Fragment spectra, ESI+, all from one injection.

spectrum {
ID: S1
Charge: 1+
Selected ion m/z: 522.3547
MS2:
86.0973 (0.01)
104.1079 (0.05)
124.9991 (0.01) "C2H6O4P+"
184.0727 (0.24) "C5H15NO4P+"
258.1083 (0.01)
339.2878 (0.01) "C21H39O3+"
445.2711 (0.01)
504.3442 (0.12) "C26H51NO6P+ (H2O lost)"
520.6895 (0.01)
522.3540 (1.00) "C26H53NO7P+ precursor"
}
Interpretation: lysophosphatidylcholine; LPC 18:1; C26H52NO7P; [M+H]+. The chain is known only by its carbons and double bonds. Retention time: 113 s.

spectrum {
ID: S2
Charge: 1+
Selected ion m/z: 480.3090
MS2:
265.2524 (0.02)
308.2930 (0.07) "C20H38NO+"
339.2880 (0.75) "C21H39O3+"
419.2533 (0.05) "C21H40O6P+ (C2H7NO lost)"
462.2974 (0.29) "C23H45NO6P+ (H2O lost)"
480.3077 (1.00) "C23H47NO7P+ precursor"
}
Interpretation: Fragments are those of a lysophosphatidylethanolamine. Mass fits LPE 18:1, C23H46NO7P, as [M+H]+. Retention time: 118 s.

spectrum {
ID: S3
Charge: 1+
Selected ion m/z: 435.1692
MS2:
82.9892 (0.01)
83.0500 (0.01)
117.0091 (0.06)
135.0212 (0.01)
147.0206 (0.04) "C5H8O3P+"
159.0203 (0.02) "C6H8O3P+"
165.0304 (0.12) "C5H10O4P+"
183.0405 (0.17)
198.9907 (0.01)
215.0823 (0.01)
229.0022 (0.42) "C5H11O6P2+"
379.1081 (0.09) "C15H25O7P2+ (C4H8 lost)"
417.1614 (0.03)
435.1688 (1.00) "C19H33O7P2+ precursor"
}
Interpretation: C19H33O7P2+; most likely C19H32O7P2 as [M+H]+. No structure assigned. Retention time: 120 s.
Possible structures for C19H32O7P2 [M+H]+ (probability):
CC(C)(C)c1ccc(OP2OCC(CO)(COP(O)O)CO2)c(C(C)(C)C)c1 (in silico) 0.20
other 0.80

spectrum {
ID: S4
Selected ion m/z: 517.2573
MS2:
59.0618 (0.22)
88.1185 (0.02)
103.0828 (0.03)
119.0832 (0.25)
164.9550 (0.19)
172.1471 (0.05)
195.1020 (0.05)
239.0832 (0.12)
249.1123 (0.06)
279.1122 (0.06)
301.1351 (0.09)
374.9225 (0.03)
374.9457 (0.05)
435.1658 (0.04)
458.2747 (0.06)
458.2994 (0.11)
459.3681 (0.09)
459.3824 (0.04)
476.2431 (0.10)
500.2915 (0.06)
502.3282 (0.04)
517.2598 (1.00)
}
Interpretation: No confident match or formula. Retention time: 121 s.

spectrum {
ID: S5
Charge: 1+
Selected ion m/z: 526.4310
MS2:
89.0605 (0.06)
133.0854 (0.13)
177.1115 (0.06)
221.1365 (0.02)
239.1486 (0.02)
283.1748 (0.02) "C12H27O7+"
327.2007 (0.53) "C14H31O8+"
509.4034 (0.13) "C27H57O8+ (NH3 lost)"
526.4303 (1.00) "C27H60NO8+ precursor"
}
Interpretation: C27H60NO8+; most likely C27H56O8 as [M+NH4]+. No structure assigned. Retention time: 121 s.

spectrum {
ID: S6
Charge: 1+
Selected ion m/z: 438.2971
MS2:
133.0851 (0.01)
155.0105 (0.01) "C3H8O5P+"
239.1483 (0.05)
266.2831 (0.28) "C18H36N+"
284.2937 (0.14) "C18H38NO+"
364.2584 (0.03) "C18H39NO4P+ (C3H6O2 lost)"
378.1298 (0.01)
395.2511 (0.02)
395.2678 (0.01)
420.2859 (0.14) "C21H43NO5P+ (H2O lost)"
421.3545 (0.02)
438.2981 (1.00) "C21H45NO6P+ precursor"
}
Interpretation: Tentative: LPE O-16:1 (C21H44NO6P, [M+H]+). Double-bond position and branching are not determined. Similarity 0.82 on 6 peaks. Retention time: 122 s.

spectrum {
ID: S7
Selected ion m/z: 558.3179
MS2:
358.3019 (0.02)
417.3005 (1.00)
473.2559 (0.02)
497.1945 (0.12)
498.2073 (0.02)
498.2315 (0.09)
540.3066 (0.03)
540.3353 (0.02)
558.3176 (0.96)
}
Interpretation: Unassigned. Retention time: 123 s.

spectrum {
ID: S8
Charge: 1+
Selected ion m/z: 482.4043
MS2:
89.0605 (0.11)
133.0858 (0.18)
177.1111 (0.10)
195.1214 (0.02)
239.1476 (0.03)
283.1750 (0.78) "C12H27O7+"
465.3788 (0.27) "C25H53O7+ (NH3 lost)"
482.4033 (1.00) "C25H56NO7+ precursor"
}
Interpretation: C25H56NO7+; most likely C25H52O7 as [M+NH4]+. No structure assigned. Class: Organooxygen compounds. Retention time: 125 s.
Possible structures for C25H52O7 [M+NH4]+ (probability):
CCCCCCCCCCCCCOCCOCCOCCOCCOCCOCCO 0.22
CCCCCCCCCCCC(C)OCCOCCOCCOCCOCCOCCO (in silico) 0.10
other 0.68

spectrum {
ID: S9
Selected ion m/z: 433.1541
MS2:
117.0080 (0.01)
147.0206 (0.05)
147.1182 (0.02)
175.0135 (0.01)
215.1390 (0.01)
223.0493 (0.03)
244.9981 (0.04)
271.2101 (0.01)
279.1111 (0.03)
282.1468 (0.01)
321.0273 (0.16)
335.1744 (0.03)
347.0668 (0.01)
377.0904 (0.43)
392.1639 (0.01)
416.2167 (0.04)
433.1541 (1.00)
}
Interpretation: No confident match or formula. Retention time: 132 s.

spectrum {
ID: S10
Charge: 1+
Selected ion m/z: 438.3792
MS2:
89.0600 (0.14)
133.0853 (0.23)
151.0955 (0.02)
177.1109 (0.07)
195.1215 (0.03)
239.1485 (1.00) "C10H23O6+"
421.3530 (0.53) "C23H49O6+ (NH3 lost)"
438.3786 (0.96) "C23H52NO6+ precursor"
}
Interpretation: C23H52NO6+; most likely C23H48O6 as [M+NH4]+. No structure assigned. Class: Organooxygen compounds. Retention time: 132 s.
Possible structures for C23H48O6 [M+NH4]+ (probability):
2-[2-[2-[2-(2-tridecoxyethoxy)ethoxy]ethoxy]ethoxy]ethanol, CCCCCCCCCCCCCOCCOCCOCCOCCOCCO 0.20
CCCCCCCCCCCC(C)OCCOCCOCCOCCOCCO (in silico) 0.08
CC(C)CC(C)CCCC(C)CCOCCOCCOCCOCCOCCO 0.03
other 0.69

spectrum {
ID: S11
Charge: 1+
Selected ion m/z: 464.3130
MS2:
155.0098 (0.01)
171.1381 (0.01)
173.0209 (0.01)
292.2997 (0.37) "C20H38N+"
310.3104 (0.25) "C20H40NO+"
390.2762 (0.07) "C20H41NO4P+ (C3H6O2 lost)"
421.2729 (0.01)
446.3028 (0.24) "C23H45NO5P+ (H2O lost)"
464.3130 (1.00) "C23H47NO6P+ precursor"
}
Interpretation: Lipid LPE O-18:2 (C23H46NO6P, [M+H]+); chains and positions are not fixed. Retention time: 133 s.

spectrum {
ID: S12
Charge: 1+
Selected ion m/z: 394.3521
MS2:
89.0596 (0.17)
133.0861 (0.16)
151.0956 (0.04) "C6H15O4+"
177.1111 (0.05)
195.1221 (1.00) "C8H19O5+"
295.1949 (0.05)
377.3254 (0.89) "C21H45O5+ (NH3 lost)"
394.3500 (0.70) "C21H48NO5+ precursor"
}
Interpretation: C21H48NO5+; most likely C21H44O5 as [M+NH4]+. No structure assigned. Retention time: 138 s.
Possible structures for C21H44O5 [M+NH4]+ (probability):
2-[2-[2-(2-tridecoxyethoxy)ethoxy]ethoxy]ethanol, CCCCCCCCCCCCCOCCOCCOCCOCCO 0.26
2-[2-[2-[2-(11-methyldodecoxy)ethoxy]ethoxy]ethoxy]ethanol, CC(C)CCCCCCCCCCOCCOCCOCCOCCO 0.03
other 0.71

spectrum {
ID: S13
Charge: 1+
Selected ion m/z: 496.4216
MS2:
89.0600 (0.06)
133.0850 (0.11)
177.1109 (0.07)
195.1226 (0.01)
239.1473 (0.02)
283.1746 (0.58) "C12H27O7+"
479.3926 (0.18) "C26H55O7+ (NH3 lost)"
496.4207 (1.00) "C26H58NO7+ precursor"
}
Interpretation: C26H58NO7+; most likely C26H54O7 as [M+NH4]+. No structure assigned. Retention time: 148 s.
Possible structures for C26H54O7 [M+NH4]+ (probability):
3,6,9,12,15,18-Hexaoxadotriacontan-1-ol, CCCCCCCCCCCCCCOCCOCCOCCOCCOCCOCCO 0.30
CCCCCCCCCCCCC(C)OCCOCCOCCOCCOCCOCCO (in silico) 0.07
other 0.63

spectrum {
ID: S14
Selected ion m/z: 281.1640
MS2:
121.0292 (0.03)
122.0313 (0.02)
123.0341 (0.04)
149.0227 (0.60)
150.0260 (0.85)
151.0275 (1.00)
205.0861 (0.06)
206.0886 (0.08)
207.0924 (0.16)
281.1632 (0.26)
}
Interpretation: No annotation. Retention time: 152 s.

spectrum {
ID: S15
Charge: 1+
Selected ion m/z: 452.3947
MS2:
89.0598 (0.12)
133.0853 (0.21)
151.0969 (0.02)
177.1105 (0.06)
195.1215 (0.04)
239.1482 (0.98) "C10H23O6+"
435.3678 (0.47) "C24H51O6+ (NH3 lost)"
452.3940 (1.00) "C24H54NO6+ precursor"
}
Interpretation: C24H54NO6+; most likely C24H50O6 as [M+NH4]+. No structure assigned. Retention time: 154 s.
Possible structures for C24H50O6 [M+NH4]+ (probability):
CCCCCCCCCCCCCCOCCOCCOCCOCCOCCO 0.43
CCCCCCCCCCCCC(C)OCCOCCOCCOCCOCCO (in silico) 0.05
other 0.52

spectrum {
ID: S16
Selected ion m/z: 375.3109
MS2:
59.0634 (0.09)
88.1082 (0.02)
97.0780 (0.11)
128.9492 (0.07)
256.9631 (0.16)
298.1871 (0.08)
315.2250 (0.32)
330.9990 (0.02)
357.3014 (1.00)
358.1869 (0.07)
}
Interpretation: No confident match or formula. Retention time: 157 s.

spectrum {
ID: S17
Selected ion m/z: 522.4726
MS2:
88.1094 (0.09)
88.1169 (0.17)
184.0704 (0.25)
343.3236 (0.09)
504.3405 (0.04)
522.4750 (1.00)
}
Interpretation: No annotation. Retention time: 158 s.

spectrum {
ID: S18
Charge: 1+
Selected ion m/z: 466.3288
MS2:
155.0104 (0.02)
294.3157 (0.42) "C20H40N+"
312.3261 (0.22) "C20H42NO+"
392.2930 (0.05) "C20H43NO4P+ (C3H6O2 lost)"
423.2858 (0.02) "C21H44O6P+ (C2H5N lost)"
448.3192 (0.20) "C23H47NO5P+ (H2O lost)"
466.3293 (1.00) "C23H49NO6P+ precursor"
}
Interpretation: C23H49NO6P+; most likely C23H48NO6P as [M+H]+. No structure assigned. Retention time: 176 s.

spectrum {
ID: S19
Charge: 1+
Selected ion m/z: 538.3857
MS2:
88.1123 (0.01)
104.1077 (0.03) "C5H14NO+"
124.9990 (0.01) "C2H6O4P+"
184.0739 (0.13) "C5H15NO4P+"
223.0611 (0.01)
281.0403 (0.01)
355.0703 (0.01)
355.3177 (0.01) "C22H43O3+"
372.0912 (0.01)
372.1266 (0.02)
480.2469 (0.01)
480.2688 (0.01)
520.3762 (0.12) "C27H55NO6P+ (H2O lost)"
520.4392 (0.01)
521.3403 (0.02)
536.6483 (0.03)
538.3842 (1.00) "C27H57NO7P+ precursor"
}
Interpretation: [M+H]+ of LPC 19:0, C27H56NO7P (rule-based lipid annotation). Branching and the place of the chain on the backbone are not determined. Retention time: 181 s.

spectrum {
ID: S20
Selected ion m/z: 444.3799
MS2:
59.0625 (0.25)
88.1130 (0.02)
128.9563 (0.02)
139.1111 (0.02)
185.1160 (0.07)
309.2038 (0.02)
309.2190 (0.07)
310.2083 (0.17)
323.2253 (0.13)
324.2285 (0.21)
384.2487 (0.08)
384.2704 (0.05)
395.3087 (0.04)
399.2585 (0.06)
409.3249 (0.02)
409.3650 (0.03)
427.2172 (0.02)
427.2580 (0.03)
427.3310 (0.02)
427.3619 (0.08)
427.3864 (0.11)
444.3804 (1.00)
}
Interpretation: No confident match or formula. Retention time: 189 s.

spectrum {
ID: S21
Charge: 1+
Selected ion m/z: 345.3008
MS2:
57.0728 (0.04)
71.0868 (0.04)
81.0709 (0.03)
85.1020 (0.03)
95.0864 (0.04)
109.1015 (0.03)
123.1167 (0.03)
235.2398 (0.02)
253.2517 (0.26) "C17H33O+ (C3H8O3 lost)"
271.2636 (0.07) "C17H35O2+ (C3H6O2 lost)"
285.1653 (0.03)
327.2890 (1.00) "C20H39O3+ (H2O lost)"
328.0807 (0.05)
345.2981 (0.34) "C20H41O4+ precursor"
}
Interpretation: Composition C20H41O4+; not identified further. Retention time: 194 s.

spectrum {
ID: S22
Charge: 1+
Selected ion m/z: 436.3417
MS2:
71.0864 (0.01)
113.1323 (0.03) "C8H17+"
149.0227 (0.47) "C8H5O3+"
167.0332 (0.09) "C8H7O4+"
261.0438 (0.02)
261.1467 (0.03)
279.1582 (0.09) "C16H23O4+"
377.1257 (0.06)
391.2838 (0.61) "C24H39O4+ (C2H7N lost)"
419.3684 (0.02)
436.3424 (1.00) "C26H46NO4+ precursor"
}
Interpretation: C26H46NO4+; most likely C26H42O4 as [M+NH4]+. No structure assigned. Retention time: 203 s.

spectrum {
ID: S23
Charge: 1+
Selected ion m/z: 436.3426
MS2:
71.0870 (0.02)
113.1317 (0.03)
149.0226 (0.50) "C8H5O3+"
167.0337 (0.10) "C8H7O4+"
261.1471 (0.04)
279.1591 (0.09) "C16H23O4+"
377.1223 (0.02)
391.2837 (0.69) "C24H39O4+ (C2H7N lost)"
436.3422 (1.00) "C26H46NO4+ precursor"
}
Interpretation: C26H46NO4+; most likely C26H42O4 as [M+NH4]+. No structure assigned. Retention time: 232 s.

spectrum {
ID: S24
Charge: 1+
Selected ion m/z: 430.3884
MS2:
59.0627 (0.01)
88.1141 (0.01)
98.0965 (0.01) "C6H12N+"
102.1303 (0.01)
156.1384 (0.03) "C9H18NO+"
174.1479 (0.10) "C9H20NO2+"
297.2778 (0.12) "C19H37O2+"
311.2909 (0.01)
384.3312 (0.02)
395.3354 (0.01)
395.3582 (0.02)
412.3787 (0.01) "C25H50NO3+ (H2O lost)"
413.2329 (0.01)
413.2878 (0.01)
413.3626 (0.04) "C25H49O4+ (NH3 lost)"
428.8787 (0.01)
430.3874 (1.00) "C25H52NO4+ precursor"
}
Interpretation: C25H52NO4+; most likely C25H51NO4 as [M+H]+. No structure assigned. Retention time: 253 s.
Possible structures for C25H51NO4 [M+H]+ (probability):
CCCCCCCCCCCCCCCC(=O)OC(C)CN(CC(C)O)CC(C)O (in silico) 0.17
other 0.83

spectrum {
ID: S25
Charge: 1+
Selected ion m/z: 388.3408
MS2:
57.0724 (0.02)
71.0864 (0.03)
101.0599 (0.08) "C5H9O2+"
111.0441 (0.15) "C6H7O2+"
129.0547 (0.52) "C6H9O3+"
147.0647 (0.17) "C6H11O4+"
241.1803 (0.16)
259.1891 (0.20) "C14H27O4+"
328.0769 (0.02)
339.2840 (0.03)
371.2286 (0.10)
371.3159 (1.00) "C22H43O4+ (NH3 lost)"
}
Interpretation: Composition C22H46NO4+; not identified further. Retention time: 256 s.

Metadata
Organism or sample type: Mus musculus
This injection: treatment: high-fat diet plus streptozotocin; strain: C57BL/6; material: sciatic nerve; time: 24 weeks of age
Project: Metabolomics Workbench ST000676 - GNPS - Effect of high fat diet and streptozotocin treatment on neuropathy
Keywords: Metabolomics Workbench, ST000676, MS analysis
